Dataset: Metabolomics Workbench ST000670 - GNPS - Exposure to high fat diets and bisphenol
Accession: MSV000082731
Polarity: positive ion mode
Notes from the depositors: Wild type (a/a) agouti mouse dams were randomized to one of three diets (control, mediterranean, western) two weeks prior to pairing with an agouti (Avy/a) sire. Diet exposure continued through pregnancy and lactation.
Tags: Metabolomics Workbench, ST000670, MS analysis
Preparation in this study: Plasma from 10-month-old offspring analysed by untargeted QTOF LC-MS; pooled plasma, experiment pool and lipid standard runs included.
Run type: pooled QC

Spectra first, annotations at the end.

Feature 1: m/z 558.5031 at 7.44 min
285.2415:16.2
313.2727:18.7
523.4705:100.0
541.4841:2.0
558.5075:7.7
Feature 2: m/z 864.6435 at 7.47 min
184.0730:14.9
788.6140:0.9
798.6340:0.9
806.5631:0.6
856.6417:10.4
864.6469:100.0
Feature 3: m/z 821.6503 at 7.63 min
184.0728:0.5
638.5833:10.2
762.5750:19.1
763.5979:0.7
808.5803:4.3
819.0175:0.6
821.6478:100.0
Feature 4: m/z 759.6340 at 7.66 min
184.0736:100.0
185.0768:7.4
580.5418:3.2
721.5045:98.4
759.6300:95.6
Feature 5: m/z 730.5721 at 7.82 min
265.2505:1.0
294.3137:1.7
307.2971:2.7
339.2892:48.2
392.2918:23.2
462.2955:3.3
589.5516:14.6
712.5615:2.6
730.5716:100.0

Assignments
1 (558.5031): Best ion formula, uncertain: C33H68NO5+.
Peak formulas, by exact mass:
- 285.2415 C17H33O3+
- 313.2727 C19H37O3+
- 523.4705 C33H63O4+ (loss of H2O + NH3)
- 558.5075 precursor
2 (864.6435): Lipid: PC 42:5 (C50H90NO8P, [M+H]+). Only the total of carbons and double bonds is known.
Peak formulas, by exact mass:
- 184.0730 C5H15NO4P+
- 788.6140 C44H87NO8P+ (loss of C6H4)
- 798.6340 C46H89NO7P+ (loss of C4H2O)
- 864.6469 precursor
3 (821.6503): Likely formula C46H91N2O6P ([M+Na]+, ion C46H91N2NaO6P+).
Peak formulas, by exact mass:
- 762.5750 C43H82NNaO6P+ (loss of C3H9N)
- 821.6478 precursor
4 (759.6340): sphingomyelin; SM 38:1;O2; C43H87N2O6P; [M+H]+.
Peak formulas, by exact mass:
- 184.0736 C5H15NO4P+
- 759.6300 precursor
5 (730.5721): Composition C41H81NO7P+; not identified further. Likely class: Glycerophospholipids.
Peak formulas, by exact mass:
- 339.2892 C21H39O3+
- 392.2918 C20H43NO4P+
- 462.2955 C23H45NO6P+
- 712.5615 C41H79NO6P+ (loss of H2O)
- 730.5716 precursor
